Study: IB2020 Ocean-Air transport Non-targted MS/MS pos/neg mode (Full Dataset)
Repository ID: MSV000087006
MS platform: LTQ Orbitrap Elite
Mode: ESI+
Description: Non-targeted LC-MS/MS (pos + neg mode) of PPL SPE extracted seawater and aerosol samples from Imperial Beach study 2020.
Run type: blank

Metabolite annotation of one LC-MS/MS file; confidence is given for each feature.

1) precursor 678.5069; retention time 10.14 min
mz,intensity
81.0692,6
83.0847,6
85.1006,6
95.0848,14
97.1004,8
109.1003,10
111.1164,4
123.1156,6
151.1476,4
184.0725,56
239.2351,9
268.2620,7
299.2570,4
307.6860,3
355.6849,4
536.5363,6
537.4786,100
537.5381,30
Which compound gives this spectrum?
Assigned ions: 184.0725 C5H15NO4P+, 95.0848 C7H11+. Lipid: PC 28:0 (C36H72NO8P, [M+H]+). Only the total of carbons and double bonds is known.

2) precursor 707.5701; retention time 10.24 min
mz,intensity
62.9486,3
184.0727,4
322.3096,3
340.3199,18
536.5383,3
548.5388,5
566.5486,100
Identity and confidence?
Fragments: 566.5486 C36H72NO3+, 548.5388 C36H70NO2+, 340.3199 C21H42NO2+, 184.0727 C5H15NO4P+. C38H80N2O7P+; most likely C38H79N2O7P as [M+H]+. No structure assigned. Likely class: Organic phosphoric acids and derivatives. Confidence 0.97.

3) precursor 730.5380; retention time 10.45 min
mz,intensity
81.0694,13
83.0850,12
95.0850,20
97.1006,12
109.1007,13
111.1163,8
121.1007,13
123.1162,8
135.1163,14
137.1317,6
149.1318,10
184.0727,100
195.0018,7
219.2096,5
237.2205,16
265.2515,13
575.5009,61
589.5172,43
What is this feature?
Fragments: 589.5172 C38H69O4+, 575.5009 C37H67O4+, 184.0727 C5H15NO4P+, 95.0850 C7H11+. The ion is C40H77NO8P+. Likely class: Glycerophospholipids. Confidence 0.99.

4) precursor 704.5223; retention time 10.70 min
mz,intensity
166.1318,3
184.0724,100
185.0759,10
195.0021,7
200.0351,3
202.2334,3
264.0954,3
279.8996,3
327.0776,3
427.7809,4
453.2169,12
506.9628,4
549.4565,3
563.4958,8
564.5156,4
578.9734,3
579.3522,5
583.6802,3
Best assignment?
The ion is best explained as C38H75NO8P+.

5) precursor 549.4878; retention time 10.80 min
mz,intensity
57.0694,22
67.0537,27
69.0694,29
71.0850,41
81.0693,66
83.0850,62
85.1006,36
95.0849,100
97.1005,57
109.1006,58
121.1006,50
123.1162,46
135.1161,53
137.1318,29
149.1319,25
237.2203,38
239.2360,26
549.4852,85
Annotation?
Assigned ions: 135.1161 C10H15+, 109.1006 C8H13+, 97.1005 C7H13+, 95.0849 C7H11+, 83.0850 C6H11+, 81.0693 C6H9+. C35H65O4+; most likely C35H66O5 as [M+H-H2O]+. No structure assigned. Likely class: Glycerolipids. Confidence 0.90.

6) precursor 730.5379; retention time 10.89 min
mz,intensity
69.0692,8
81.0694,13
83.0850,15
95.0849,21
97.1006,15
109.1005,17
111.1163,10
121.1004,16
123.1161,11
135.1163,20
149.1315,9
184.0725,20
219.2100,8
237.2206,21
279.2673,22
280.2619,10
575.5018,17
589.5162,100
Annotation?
Assigned ions: 589.5162 C38H69O4+, 279.2673 C19H35O+. The ion is C40H77NO8P+. Likely class: Glycerophospholipids. Confidence 1.00.

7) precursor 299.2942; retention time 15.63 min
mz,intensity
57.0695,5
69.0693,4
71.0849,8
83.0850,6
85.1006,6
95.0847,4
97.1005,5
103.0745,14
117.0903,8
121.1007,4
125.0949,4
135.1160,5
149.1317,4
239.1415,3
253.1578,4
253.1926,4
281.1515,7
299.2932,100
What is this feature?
Assigned ions: 117.0903 C6H13O2+, 103.0745 C5H11O2+. C19H39O2+; most likely C19H38O2 as [M+H]+. No structure assigned. Confidence 0.97.
Structure candidates for C19H38O2 [M+H]+, most likely first: Methyl stearate, CCCCCCCCCCCCCCCCCC(=O)OC (0.21) | something else (0.79)

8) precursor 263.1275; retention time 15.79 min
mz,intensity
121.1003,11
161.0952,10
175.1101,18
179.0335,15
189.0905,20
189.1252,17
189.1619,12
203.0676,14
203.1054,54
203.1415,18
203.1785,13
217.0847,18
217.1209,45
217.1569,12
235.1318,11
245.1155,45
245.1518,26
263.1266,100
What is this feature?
Peaks explained: 245.1155 C15H17O3+, 217.1209 C14H17O2+, 217.0847 C13H13O3+, 203.1054 C13H15O2+, 189.0905 C12H13O2+, 175.1101 C12H15O+. The ion is C15H19O4+. Confidence 1.00.
